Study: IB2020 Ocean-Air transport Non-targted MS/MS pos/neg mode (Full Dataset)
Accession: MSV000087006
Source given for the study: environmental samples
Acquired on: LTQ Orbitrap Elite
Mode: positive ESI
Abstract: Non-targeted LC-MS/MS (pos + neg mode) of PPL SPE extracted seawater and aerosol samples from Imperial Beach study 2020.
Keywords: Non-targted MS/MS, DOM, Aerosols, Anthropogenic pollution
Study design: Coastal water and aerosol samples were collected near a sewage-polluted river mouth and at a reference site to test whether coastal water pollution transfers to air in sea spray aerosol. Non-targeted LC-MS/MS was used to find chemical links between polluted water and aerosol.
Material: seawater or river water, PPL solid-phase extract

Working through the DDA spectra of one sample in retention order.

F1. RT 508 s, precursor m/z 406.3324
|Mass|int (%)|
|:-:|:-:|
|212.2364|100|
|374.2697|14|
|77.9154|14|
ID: Ion formula C25H44NO3+; adduct and structure open. (p = 0.90).
Peaks:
  m/z 212.2364 C14H30N+

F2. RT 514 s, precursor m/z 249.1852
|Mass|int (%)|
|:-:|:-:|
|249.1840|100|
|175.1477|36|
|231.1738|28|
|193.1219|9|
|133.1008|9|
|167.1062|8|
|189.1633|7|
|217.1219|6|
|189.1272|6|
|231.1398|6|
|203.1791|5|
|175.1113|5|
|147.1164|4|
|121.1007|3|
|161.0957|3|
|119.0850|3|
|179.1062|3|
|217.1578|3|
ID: Ion formula C16H25O2+; adduct and structure open. (p = 1.00).
Peaks:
  m/z 119.0850 C9H11+
  m/z 121.1007 C9H13+
  m/z 133.1008 C10H13+
  m/z 147.1164 C11H15+
  m/z 161.0957 C11H13O+ (C5H12O lost)
  m/z 167.1062 C10H15O2+ (C6H10 lost)
  m/z 175.1113 C12H15O+ (C4H10O lost)
  m/z 175.1477 C13H19+ (C3H6O2 lost)
  m/z 179.1062 C11H15O2+ (C5H10 lost)
  m/z 189.1272 C13H17O+ (C3H8O lost)
  m/z 189.1633 C14H21+ (C2H4O2 lost)
  m/z 193.1219 C12H17O2+ (C4H8 lost)
  m/z 203.1791 C15H23+ (CH2O2 lost)
  m/z 217.1578 C15H21O+ (CH4O lost)
  m/z 231.1738 C16H23O+ (H2O lost)
  m/z 249.1840 C16H25O2+ precursor

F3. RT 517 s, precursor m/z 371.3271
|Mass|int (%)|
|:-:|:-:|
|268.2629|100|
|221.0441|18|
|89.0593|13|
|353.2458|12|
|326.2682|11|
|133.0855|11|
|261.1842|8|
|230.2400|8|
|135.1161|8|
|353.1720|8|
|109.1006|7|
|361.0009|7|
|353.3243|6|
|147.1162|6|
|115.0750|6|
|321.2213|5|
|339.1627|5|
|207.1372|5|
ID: Ion formula C21H43N2O3+; adduct and structure open. (p = 1.00).
Peaks:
  m/z 109.1006 C8H13+
  m/z 115.0750 C6H11O2+
  m/z 135.1161 C10H15+
  m/z 147.1162 C11H15+
  m/z 268.2629 C17H34NO+
  m/z 326.2682 C19H36NO3+ (C2H7N lost)

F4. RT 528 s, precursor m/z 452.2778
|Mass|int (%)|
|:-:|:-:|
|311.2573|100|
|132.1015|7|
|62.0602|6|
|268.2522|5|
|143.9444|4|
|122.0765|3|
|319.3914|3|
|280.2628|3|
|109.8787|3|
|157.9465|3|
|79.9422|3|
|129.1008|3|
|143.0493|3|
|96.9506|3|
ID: Lipid: LPE 16:1 (C21H42NO7P, [M+H]+).
Peaks:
  m/z 62.0602 C2H8NO+
  m/z 132.1015 C6H14NO2+
  m/z 311.2573 C19H35O3+

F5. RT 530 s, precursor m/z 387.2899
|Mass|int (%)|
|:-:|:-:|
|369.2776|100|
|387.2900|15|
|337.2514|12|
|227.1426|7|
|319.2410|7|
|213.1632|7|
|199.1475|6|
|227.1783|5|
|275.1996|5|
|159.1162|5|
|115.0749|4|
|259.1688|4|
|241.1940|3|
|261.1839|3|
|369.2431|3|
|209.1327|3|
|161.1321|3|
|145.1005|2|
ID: Ion formula C25H39O3+; adduct and structure open. (p = 1.00).
Peaks:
  m/z 115.0749 C6H11O2+
  m/z 159.1162 C12H15+
  m/z 199.1475 C15H19+
  m/z 213.1632 C16H21+
  m/z 227.1426 C16H19O+
  m/z 227.1783 C17H23+
  m/z 275.1996 C18H27O2+
  m/z 319.2410 C24H31+ (CH8O3 lost)
  m/z 337.2514 C24H33O+ (CH6O2 lost)
  m/z 369.2776 C25H37O2+ (H2O lost)
  m/z 387.2900 C25H39O3+ precursor

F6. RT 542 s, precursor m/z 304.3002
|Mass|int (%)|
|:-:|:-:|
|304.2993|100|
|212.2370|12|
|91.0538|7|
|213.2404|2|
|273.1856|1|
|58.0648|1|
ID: Benzododecinium, CCCCCCCCCCCC[N+](C)(C)Cc1ccccc1 or a close isomer (C21H38N, [M]+). (p = 0.96).
Structure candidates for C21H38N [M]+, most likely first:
  Benzododecinium, CCCCCCCCCCCC[N+](C)(C)Cc1ccccc1: 0.96
  none of these: 0.04
Peaks:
  m/z 58.0648 C3H8N+
  m/z 91.0538 C7H7+
  m/z 212.2370 C14H30N+ (C7H8 lost)
  m/z 304.2993 C21H38N+ precursor

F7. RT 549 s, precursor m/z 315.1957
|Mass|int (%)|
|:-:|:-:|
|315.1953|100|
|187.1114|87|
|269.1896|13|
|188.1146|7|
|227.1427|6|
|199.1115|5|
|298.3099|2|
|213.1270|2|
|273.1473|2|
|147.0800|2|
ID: C20H26O3, seen as [M+H]+. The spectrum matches 1,4a-dimethyl-9-oxo-7-propan-2-yl-3,4,10,10a-tetrahydro-2H-phenanthrene-1-carboxylic acid, c1c(C(C)C)ccc2c1C(=O)CC1C(C)(C(=O)O)CCCC21C (MSI level 2).
Peaks:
  m/z 147.0800 C10H11O+
  m/z 187.1114 C13H15O+
  m/z 199.1115 C14H15O+
  m/z 213.1270 C15H17O+
  m/z 227.1427 C16H19O+ (C4H8O2 lost)
  m/z 269.1896 C19H25O+ (CH2O2 lost)
  m/z 273.1473 C17H21O3+ (C3H6 lost)
  m/z 315.1953 C20H27O3+ precursor

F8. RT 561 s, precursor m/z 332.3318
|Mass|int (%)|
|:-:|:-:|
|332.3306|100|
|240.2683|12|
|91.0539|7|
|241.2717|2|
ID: Benzyl-dimethyl-tetradecylammonium, CCCCCCCCCCCCCC[N+](C)(C)Cc1ccccc1 or a close isomer (C23H42N, [M]+). Class: Benzene and substituted derivatives. (p = 0.97).
Structure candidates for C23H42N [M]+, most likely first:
  Benzyl-dimethyl-tetradecylammonium, CCCCCCCCCCCCCC[N+](C)(C)Cc1ccccc1: 0.97
  none of these: 0.03
Peaks:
  m/z 91.0539 C7H7+
  m/z 240.2683 C16H34N+ (C7H8 lost)
  m/z 332.3306 C23H42N+ precursor

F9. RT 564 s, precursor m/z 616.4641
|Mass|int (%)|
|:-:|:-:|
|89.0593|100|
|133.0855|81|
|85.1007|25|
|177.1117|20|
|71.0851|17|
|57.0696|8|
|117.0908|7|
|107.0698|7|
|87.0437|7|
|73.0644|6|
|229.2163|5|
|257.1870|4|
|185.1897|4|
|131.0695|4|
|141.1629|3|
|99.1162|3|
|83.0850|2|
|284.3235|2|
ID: Level 3: related to the [M+NH4]+ ion of Polidocanol, CCCCCCCCCCCCOCCOCCOCCOCCOCCOCCOCCOCCOCCO, with +O (+15.9949 Da). Likely C30H62O11, observed as [M+NH4]+. Probably an extra oxygen (hydroxylated or oxidized form); the site is not known. The scaffold is a hypothesis.
Peaks:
  m/z 57.0696 C4H9+
  m/z 71.0851 C5H11+
  m/z 73.0644 C4H9O+
  m/z 83.0850 C6H11+
  m/z 85.1007 C6H13+
  m/z 87.0437 C4H7O2+
  m/z 89.0593 C4H9O2+
  m/z 99.1162 C7H15+
  m/z 107.0698 C4H11O3+
  m/z 117.0908 C6H13O2+
  m/z 131.0695 C6H11O3+
  m/z 133.0855 C6H13O3+
  m/z 177.1117 C8H17O4+
  m/z 185.1897 C12H25O+
  m/z 229.2163 C14H29O2+

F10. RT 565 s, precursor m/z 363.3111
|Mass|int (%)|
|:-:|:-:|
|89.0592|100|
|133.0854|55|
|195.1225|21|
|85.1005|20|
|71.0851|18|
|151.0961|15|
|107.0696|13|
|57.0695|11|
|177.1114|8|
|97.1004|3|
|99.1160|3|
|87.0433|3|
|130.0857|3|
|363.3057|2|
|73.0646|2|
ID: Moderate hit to 3,6,9,12-Tetraoxatetracosan-1-ol, CCCCCCCCCCCCOCCOCCOCCOCCO; C20H42O5 as [M+H]+. The formula is firmer than the structure. Branching and double-bond position are not determined by this spectrum.
Peaks:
  m/z 57.0695 C4H9+
  m/z 71.0851 C5H11+
  m/z 73.0646 C4H9O+
  m/z 85.1005 C6H13+
  m/z 87.0433 C4H7O2+
  m/z 97.1004 C7H13+
  m/z 99.1160 C7H15+
  m/z 107.0696 C4H11O3+
  m/z 151.0961 C6H15O4+
  m/z 195.1225 C8H19O5+
  m/z 363.3057 C20H43O5+ precursor

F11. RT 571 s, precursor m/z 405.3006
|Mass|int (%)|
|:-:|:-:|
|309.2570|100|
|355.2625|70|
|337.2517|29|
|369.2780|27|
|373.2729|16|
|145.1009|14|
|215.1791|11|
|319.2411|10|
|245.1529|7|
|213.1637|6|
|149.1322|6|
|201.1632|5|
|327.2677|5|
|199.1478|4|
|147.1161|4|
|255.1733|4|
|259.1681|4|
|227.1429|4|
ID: Putatively methyl (3alpha)-3-hydroxy-12-oxocholan-24-oate (C25H40O4, [M+H]+): COC(=O)CCC(C)C1CCC2C3CCC4CC(O)CCC4(C)C3CC(=O)C12C.
Peaks:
  m/z 145.1009 C11H13+
  m/z 147.1161 C11H15+
  m/z 149.1322 C11H17+
  m/z 199.1478 C15H19+
  m/z 201.1632 C15H21+
  m/z 213.1637 C16H21+
  m/z 215.1791 C16H23+
  m/z 245.1529 C16H21O2+
  m/z 259.1681 C17H23O2+
  m/z 309.2570 C23H33+ (C2H8O4 lost)
  m/z 319.2411 C24H31+ (CH10O4 lost)
  m/z 327.2677 C23H35O+ (C2H6O3 lost)
  m/z 337.2517 C24H33O+ (CH8O3 lost)
  m/z 355.2625 C24H35O2+ (CH6O2 lost)
  m/z 369.2780 C25H37O2+ (2 H2O lost)
  m/z 373.2729 C24H37O3+ (CH4O lost)

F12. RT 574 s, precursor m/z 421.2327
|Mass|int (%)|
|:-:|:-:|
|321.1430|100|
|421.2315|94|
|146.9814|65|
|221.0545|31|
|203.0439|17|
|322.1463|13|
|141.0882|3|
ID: Likely formula C18H39O7P ([M+Na]+, ion C18H39NaO7P+). Class: Organic phosphoric acids and derivatives. (p = 1.00).
Structure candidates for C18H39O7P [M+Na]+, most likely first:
  Tri(butoxyethyl)phosphate, CCCCOCCOP(=O)(OCCOCCCC)OCCOCCCC: 0.17
  none of these: 0.83
Peaks:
  m/z 146.9814 C2H5NaO4P+
  m/z 203.0439 C6H13NaO4P+
  m/z 221.0545 C6H15NaO5P+
  m/z 321.1430 C12H27NaO6P+
  m/z 421.2315 C18H39NaO7P+ precursor

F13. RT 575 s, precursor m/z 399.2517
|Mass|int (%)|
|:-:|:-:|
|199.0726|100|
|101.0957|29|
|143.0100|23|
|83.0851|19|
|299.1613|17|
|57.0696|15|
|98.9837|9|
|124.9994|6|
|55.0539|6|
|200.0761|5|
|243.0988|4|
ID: [M+H]+, C18H39O7P, CCCCOCCOP(=O)(OCCOCCCC)OCCOCCCC, Tri(butoxyethyl)phosphate [level 2].
Peaks:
  m/z 57.0696 C4H9+
  m/z 83.0851 C6H11+
  m/z 98.9837 H4O4P+
  m/z 101.0957 C6H13O+
  m/z 124.9994 C2H6O4P+
  m/z 143.0100 C2H8O5P+
  m/z 199.0726 C6H16O5P+
  m/z 243.0988 C8H20O6P+
  m/z 299.1613 C12H28O6P+

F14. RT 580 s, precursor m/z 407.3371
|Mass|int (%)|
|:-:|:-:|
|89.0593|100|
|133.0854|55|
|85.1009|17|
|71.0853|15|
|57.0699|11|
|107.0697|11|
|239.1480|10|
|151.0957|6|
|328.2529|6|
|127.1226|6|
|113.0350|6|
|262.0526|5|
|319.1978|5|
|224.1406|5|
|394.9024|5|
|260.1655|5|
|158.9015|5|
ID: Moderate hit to Laureth-5, CCCCCCCCCCCCOCCOCCOCCOCCOCCO; C22H46O6 as [M+H]+. The formula is firmer than the structure. Branching and double-bond position are not determined by this spectrum.
Peaks:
  m/z 57.0699 C4H9+
  m/z 71.0853 C5H11+
  m/z 85.1009 C6H13+
  m/z 151.0957 C6H15O4+
  m/z 239.1480 C10H23O6+

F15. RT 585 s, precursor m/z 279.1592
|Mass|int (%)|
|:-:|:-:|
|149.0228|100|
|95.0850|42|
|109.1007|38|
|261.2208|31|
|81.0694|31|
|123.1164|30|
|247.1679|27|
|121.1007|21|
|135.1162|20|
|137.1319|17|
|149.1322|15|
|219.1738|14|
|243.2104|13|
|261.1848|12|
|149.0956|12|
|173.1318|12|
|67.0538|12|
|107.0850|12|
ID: Likely formula C16H22O4 ([M+H]+, ion C16H23O4+). (p = 1.00).
Structure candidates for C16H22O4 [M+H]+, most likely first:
  Dibutyl phthalate, CCCCOC(=O)c1ccccc1C(=O)OCCCC: 0.17
  Diisobutyl phthalate, CC(C)COC(=O)c1ccccc1C(=O)OCC(C)C: 0.04
  MEHP, CCCCC(CC)COC(=O)c1ccccc1C(=O)O: 0.03
  none of these: 0.76
Peaks:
  m/z 67.0538 C5H7+
  m/z 81.0694 C6H9+
  m/z 95.0850 C7H11+
  m/z 107.0850 C8H11+
  m/z 109.1007 C8H13+
  m/z 121.1007 C9H13+
  m/z 123.1164 C9H15+
  m/z 135.1162 C10H15+
  m/z 137.1319 C10H17+
  m/z 149.0228 C8H5O3+
  m/z 149.0956 C10H13O+
  m/z 149.1322 C11H17+
  m/z 173.1318 C13H17+

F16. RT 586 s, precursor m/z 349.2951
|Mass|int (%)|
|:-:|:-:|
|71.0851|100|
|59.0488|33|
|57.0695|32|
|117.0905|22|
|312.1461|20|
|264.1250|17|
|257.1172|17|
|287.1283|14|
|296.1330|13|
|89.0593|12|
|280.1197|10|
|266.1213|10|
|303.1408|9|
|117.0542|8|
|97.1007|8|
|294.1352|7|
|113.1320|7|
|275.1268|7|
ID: Likely formula C19H40O5 ([M+H]+, ion C19H41O5+). Class: Organooxygen compounds. (p = 0.95).
Structure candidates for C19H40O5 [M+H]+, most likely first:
  2-[2-[2-(2-undecoxyethoxy)ethoxy]ethoxy]ethanol, CCCCCCCCCCCOCCOCCOCCOCCO: 0.26
  2-[2-[2-[2-(8-methyldecoxy)ethoxy]ethoxy]ethoxy]ethanol, CCC(C)CCCCCCCOCCOCCOCCOCCO: 0.05
  2-[2-[2-[2-(3-methyldecoxy)ethoxy]ethoxy]ethoxy]ethanol, CCCCCCCC(C)CCOCCOCCOCCOCCO: 0.03
  2-[2-[2-[2-(9-methyldecoxy)ethoxy]ethoxy]ethoxy]ethanol, CC(C)CCCCCCCCOCCOCCOCCOCCO: 0.03
  none of these: 0.63
Peaks:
  m/z 57.0695 C4H9+
  m/z 59.0488 C3H7O+
  m/z 71.0851 C5H11+
  m/z 97.1007 C7H13+
  m/z 113.1320 C8H17+
  m/z 117.0542 C5H9O3+
  m/z 117.0905 C6H13O2+

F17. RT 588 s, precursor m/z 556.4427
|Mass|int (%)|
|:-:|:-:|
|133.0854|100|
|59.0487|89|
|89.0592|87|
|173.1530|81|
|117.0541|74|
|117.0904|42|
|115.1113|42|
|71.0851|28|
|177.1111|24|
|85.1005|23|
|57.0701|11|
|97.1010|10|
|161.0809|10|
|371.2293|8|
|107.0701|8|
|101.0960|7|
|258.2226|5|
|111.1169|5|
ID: Likely formula C28H58O9 ([M+NH4]+, ion C28H62NO9+). Class: Organooxygen compounds. (p = 0.95).
Structure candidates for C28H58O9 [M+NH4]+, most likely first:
  Octaethylene glycol monododecyl ether, CCCCCCCCCCCCOCCOCCOCCOCCOCCOCCOCCOCCO: 0.30
  CCCCCCOCCOCCOCCOCCOCCOCCOCCOCCOCCCCCC: 0.05
  CCCCOCC(C)OCC(C)OCC(C)OCC(C)OCC(C)OCC(C)OCC(C)OCC(C)O: 0.03
  none of these: 0.62
Peaks:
  m/z 57.0701 C4H9+
  m/z 59.0487 C3H7O+
  m/z 71.0851 C5H11+
  m/z 85.1005 C6H13+
  m/z 89.0592 C4H9O2+
  m/z 97.1010 C7H13+
  m/z 101.0960 C6H13O+
  m/z 107.0701 C4H11O3+
  m/z 111.1169 C8H15+
  m/z 115.1113 C7H15O+
  m/z 117.0541 C5H9O3+
  m/z 117.0904 C6H13O2+
  m/z 133.0854 C6H13O3+
  m/z 161.0809 C7H13O4+
  m/z 173.1530 C10H21O2+
  m/z 177.1111 C8H17O4+

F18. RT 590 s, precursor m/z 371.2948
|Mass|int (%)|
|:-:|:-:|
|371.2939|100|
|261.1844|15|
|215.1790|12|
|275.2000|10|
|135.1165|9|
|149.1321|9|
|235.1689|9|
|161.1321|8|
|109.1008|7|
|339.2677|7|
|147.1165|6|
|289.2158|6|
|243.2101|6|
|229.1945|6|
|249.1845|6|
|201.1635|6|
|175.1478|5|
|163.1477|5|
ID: Ion formula C25H39O2+; adduct and structure open. Class: Steroids and steroid derivatives. (p = 1.00).
Peaks:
  m/z 109.1008 C8H13+
  m/z 135.1165 C10H15+
  m/z 147.1165 C11H15+
  m/z 149.1321 C11H17+
  m/z 161.1321 C12H17+
  m/z 163.1477 C12H19+
  m/z 175.1478 C13H19+
  m/z 201.1635 C15H21+
  m/z 215.1790 C16H23+
  m/z 229.1945 C17H25+
  m/z 235.1689 C15H23O2+
  m/z 243.2101 C18H27+
  m/z 249.1845 C16H25O2+
  m/z 261.1844 C17H25O2+
  m/z 275.2000 C18H27O2+ (C7H12 lost)
  m/z 289.2158 C19H29O2+ (C6H10 lost)
  m/z 339.2677 C24H35O+ (CH4O lost)
  m/z 371.2939 C25H39O2+ precursor

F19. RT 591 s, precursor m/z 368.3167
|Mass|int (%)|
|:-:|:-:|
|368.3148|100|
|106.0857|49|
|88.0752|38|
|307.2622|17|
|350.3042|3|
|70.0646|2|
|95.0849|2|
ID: [M+H]+ of FA 18:2 amide of diethanolamine, C22H41NO3. (p = 0.97).
Peaks:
  m/z 70.0646 C4H8N+
  m/z 88.0752 C4H10NO+
  m/z 106.0857 C4H12NO2+
  m/z 307.2622 C20H35O2+ (C2H7NO lost)
  m/z 350.3042 C22H40NO2+ (H2O lost)
  m/z 368.3148 C22H42NO3+ precursor

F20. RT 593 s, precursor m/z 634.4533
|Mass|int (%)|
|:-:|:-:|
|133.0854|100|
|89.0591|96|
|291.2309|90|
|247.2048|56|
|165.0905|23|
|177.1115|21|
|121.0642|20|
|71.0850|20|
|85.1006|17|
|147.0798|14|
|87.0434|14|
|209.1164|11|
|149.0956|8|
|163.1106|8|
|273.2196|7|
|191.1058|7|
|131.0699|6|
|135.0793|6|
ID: Level 2: Nonoxynol-9 | C33H60O10 | [M+NH4]+ | CCCCCCCCCc1ccc(OCCOCCOCCOCCOCCOCCOCCOCCOCCO)cc1. (Benzenoids > Phenol ethers).
Peaks:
  m/z 71.0850 C5H11+ (*CCCCC)
  m/z 85.1006 C6H13+ (*CCCCCC)
  m/z 87.0434 C4H7O2+
  m/z 89.0591 C4H9O2+ (*CCOCCO)
  m/z 121.0642 C8H9O+
  m/z 131.0699 C6H11O3+
  m/z 133.0854 C6H13O3+ (*CCOCCOCCO)
  m/z 135.0793 C9H11O+
  m/z 147.0798 C10H11O+
  m/z 149.0956 C10H13O+
  m/z 163.1106 C11H15O+
  m/z 165.0905 C10H13O2+
  m/z 177.1115 C8H17O4+ (*CCOCCOCCOCCO)
  m/z 191.1058 C12H15O2+
  m/z 209.1164 C12H17O3+
  m/z 247.2048 C17H27O+ (*CCOc1ccc(CCCCCCCCC)cc1)
  m/z 273.2196 C19H29O+
  m/z 291.2309 C19H31O2+ (*CCOCCOc1ccc(CCCCCCCCC)cc1)

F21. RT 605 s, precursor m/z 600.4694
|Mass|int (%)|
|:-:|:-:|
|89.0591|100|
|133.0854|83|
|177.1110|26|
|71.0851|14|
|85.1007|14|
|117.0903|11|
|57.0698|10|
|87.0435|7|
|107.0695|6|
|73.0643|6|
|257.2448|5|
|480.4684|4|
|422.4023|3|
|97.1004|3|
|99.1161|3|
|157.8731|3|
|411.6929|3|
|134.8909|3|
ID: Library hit: Polidocanol; C30H62O10; [M+NH4]+; CCCCCCCCCCCCOCCOCCOCCOCCOCCOCCOCCOCCOCCO. Branching and double-bond position are not determined by this spectrum.
Peaks:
  m/z 57.0698 C4H9+
  m/z 71.0851 C5H11+
  m/z 73.0643 C4H9O+
  m/z 85.1007 C6H13+
  m/z 89.0591 C4H9O2+
  m/z 117.0903 C6H13O2+
  m/z 133.0854 C6H13O3+
  m/z 177.1110 C8H17O4+

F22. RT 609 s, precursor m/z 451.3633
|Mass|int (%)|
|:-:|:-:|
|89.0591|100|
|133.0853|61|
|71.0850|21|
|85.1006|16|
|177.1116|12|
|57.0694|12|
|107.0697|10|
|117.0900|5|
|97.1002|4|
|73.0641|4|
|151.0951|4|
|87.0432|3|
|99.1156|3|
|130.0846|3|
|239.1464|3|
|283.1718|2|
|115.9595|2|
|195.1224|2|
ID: Ion formula C24H51O7+; adduct and structure open. Class: Organooxygen compounds. (p = 1.00).
Peaks:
  m/z 57.0694 C4H9+
  m/z 71.0850 C5H11+
  m/z 73.0641 C4H9O+
  m/z 85.1006 C6H13+
  m/z 97.1002 C7H13+
  m/z 107.0697 C4H11O3+
  m/z 117.0900 C6H13O2+

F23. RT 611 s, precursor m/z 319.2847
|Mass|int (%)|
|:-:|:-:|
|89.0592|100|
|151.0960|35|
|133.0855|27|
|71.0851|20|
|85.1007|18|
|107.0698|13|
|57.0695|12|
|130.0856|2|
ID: [M+H]+, C18H38O4, CCCCCCCCCCCCOCCOCCOCCO, Triethylene Glycol Monododecyl Ether [level 2] Chain isomers are possible.
Peaks:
  m/z 57.0695 C4H9+
  m/z 71.0851 C5H11+
  m/z 85.1007 C6H13+
  m/z 107.0698 C4H11O3+
  m/z 151.0960 C6H15O4+

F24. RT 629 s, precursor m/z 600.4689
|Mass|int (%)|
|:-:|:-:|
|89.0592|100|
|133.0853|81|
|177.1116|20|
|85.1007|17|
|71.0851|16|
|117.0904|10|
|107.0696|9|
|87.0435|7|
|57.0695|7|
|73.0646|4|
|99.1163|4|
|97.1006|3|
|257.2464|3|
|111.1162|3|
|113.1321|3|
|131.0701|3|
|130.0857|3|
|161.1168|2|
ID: Level 2: Polidocanol | C30H62O10 | [M+NH4]+ | CCCCCCCCCCCCOCCOCCOCCOCCOCCOCCOCCOCCOCCO The spectrum does not place double bonds or branches. Belongs to Organic oxygen compounds > Organooxygen compounds.
Peaks:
  m/z 57.0695 C4H9+
  m/z 71.0851 C5H11+
  m/z 73.0646 C4H9O+
  m/z 85.1007 C6H13+
  m/z 87.0435 C4H7O2+
  m/z 89.0592 C4H9O2+
  m/z 97.1006 C7H13+
  m/z 99.1163 C7H15+
  m/z 107.0696 C4H11O3+
  m/z 111.1162 C8H15+
  m/z 113.1321 C8H17+
  m/z 117.0904 C6H13O2+
  m/z 131.0701 C6H11O3+
  m/z 133.0853 C6H13O3+
  m/z 161.1168 C8H17O3+
  m/z 177.1116 C8H17O4+
  m/z 257.2464 C16H33O2+

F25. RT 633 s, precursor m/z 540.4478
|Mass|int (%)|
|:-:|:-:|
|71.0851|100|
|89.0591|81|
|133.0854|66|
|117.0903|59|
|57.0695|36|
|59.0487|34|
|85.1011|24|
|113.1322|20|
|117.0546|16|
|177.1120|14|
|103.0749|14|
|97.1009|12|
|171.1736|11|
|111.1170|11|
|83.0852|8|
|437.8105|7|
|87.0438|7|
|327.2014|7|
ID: Likely formula C28H58O8 ([M+NH4]+, ion C28H62NO8+). Class: Organooxygen compounds. (p = 0.98).
Structure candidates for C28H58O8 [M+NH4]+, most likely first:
  CCCCCCCCCCCCCCOCCOCCOCCOCCOCCOCCOCCO: 0.30
  CCCCCCCCCCCCOCC(C)OCC(C)OCCOCCOCCOCCOCCO: 0.17
  none of these: 0.53
Peaks:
  m/z 57.0695 C4H9+
  m/z 59.0487 C3H7O+
  m/z 71.0851 C5H11+
  m/z 83.0852 C6H11+
  m/z 85.1011 C6H13+
  m/z 87.0438 C4H7O2+
  m/z 97.1009 C7H13+
  m/z 103.0749 C5H11O2+
  m/z 111.1170 C8H15+
  m/z 113.1322 C8H17+
  m/z 117.0546 C5H9O3+
  m/z 117.0903 C6H13O2+
  m/z 171.1736 C11H23O+

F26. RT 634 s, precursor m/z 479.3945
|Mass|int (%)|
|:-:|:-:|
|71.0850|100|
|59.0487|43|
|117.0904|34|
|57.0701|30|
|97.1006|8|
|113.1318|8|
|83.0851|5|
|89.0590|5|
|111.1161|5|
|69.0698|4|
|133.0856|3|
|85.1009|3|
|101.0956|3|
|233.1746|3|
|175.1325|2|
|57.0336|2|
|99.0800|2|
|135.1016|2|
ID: Ion formula C26H55O7+; adduct and structure open. (p = 0.98).
Peaks:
  m/z 57.0701 C4H9+
  m/z 59.0487 C3H7O+
  m/z 69.0698 C5H9+
  m/z 71.0850 C5H11+
  m/z 83.0851 C6H11+
  m/z 97.1006 C7H13+
  m/z 111.1161 C8H15+
  m/z 113.1318 C8H17+
  m/z 117.0904 C6H13O2+

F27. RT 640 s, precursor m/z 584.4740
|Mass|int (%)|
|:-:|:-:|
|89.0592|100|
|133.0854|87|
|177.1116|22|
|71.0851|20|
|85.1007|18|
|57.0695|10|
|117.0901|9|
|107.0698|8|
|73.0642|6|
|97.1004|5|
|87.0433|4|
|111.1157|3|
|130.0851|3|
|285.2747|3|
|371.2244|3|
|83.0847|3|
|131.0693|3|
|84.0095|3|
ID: Likely formula C30H62O9 ([M+NH4]+, ion C30H66NO9+). (p = 0.98).
Structure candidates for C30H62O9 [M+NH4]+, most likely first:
  CCCCCCCCCCCCCCOCCOCCOCCOCCOCCOCCOCCOCCO: 0.53
  none of these: 0.47
Peaks:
  m/z 57.0695 C4H9+
  m/z 71.0851 C5H11+
  m/z 73.0642 C4H9O+
  m/z 85.1007 C6H13+
  m/z 87.0433 C4H7O2+
  m/z 89.0592 C4H9O2+
  m/z 97.1004 C7H13+
  m/z 107.0698 C4H11O3+
  m/z 117.0901 C6H13O2+
  m/z 133.0854 C6H13O3+
  m/z 177.1116 C8H17O4+

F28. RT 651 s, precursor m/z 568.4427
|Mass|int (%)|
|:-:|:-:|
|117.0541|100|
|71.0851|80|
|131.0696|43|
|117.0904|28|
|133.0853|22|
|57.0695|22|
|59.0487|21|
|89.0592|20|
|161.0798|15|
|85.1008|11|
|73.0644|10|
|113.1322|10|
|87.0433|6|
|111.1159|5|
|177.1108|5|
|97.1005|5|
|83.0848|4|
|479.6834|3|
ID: Likely formula C29H58O9 ([M+NH4]+, ion C29H62NO9+). (p = 0.99).
Peaks:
  m/z 57.0695 C4H9+
  m/z 59.0487 C3H7O+
  m/z 71.0851 C5H11+
  m/z 73.0644 C4H9O+
  m/z 83.0848 C6H11+
  m/z 85.1008 C6H13+
  m/z 87.0433 C4H7O2+
  m/z 89.0592 C4H9O2+
  m/z 97.1005 C7H13+
  m/z 111.1159 C8H15+
  m/z 113.1322 C8H17+
  m/z 117.0541 C5H9O3+
  m/z 117.0904 C6H13O2+
  m/z 131.0696 C6H11O3+
  m/z 133.0853 C6H13O3+
  m/z 161.0798 C7H13O4+
  m/z 177.1108 C8H17O4+

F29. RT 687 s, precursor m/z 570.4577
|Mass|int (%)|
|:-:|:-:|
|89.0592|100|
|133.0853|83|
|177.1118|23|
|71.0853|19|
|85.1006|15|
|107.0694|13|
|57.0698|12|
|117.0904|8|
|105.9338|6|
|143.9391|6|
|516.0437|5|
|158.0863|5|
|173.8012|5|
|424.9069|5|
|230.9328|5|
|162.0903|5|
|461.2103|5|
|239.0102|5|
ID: Likely formula C29H60O9 ([M+NH4]+, ion C29H64NO9+). Class: Organooxygen compounds. (p = 0.95).
Structure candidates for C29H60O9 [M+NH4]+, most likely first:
  CCCCCCCCCCCCCOCCOCCOCCOCCOCCOCCOCCOCCO: 0.54
  CC(C)CCCCCCCCCCOCCOCCOCCOCCOCCOCCOCCOCCO: 0.05
  CCCCCCCCCCCC(C)OCCOCCOCCOCCOCCOCCOCCOCCO: 0.04
  none of these: 0.37
Peaks:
  m/z 57.0698 C4H9+
  m/z 71.0853 C5H11+
  m/z 85.1006 C6H13+
  m/z 89.0592 C4H9O2+
  m/z 107.0694 C4H11O3+
  m/z 117.0904 C6H13O2+
  m/z 133.0853 C6H13O3+
  m/z 162.0903 C10H12NO+
  m/z 177.1118 C8H17O4+
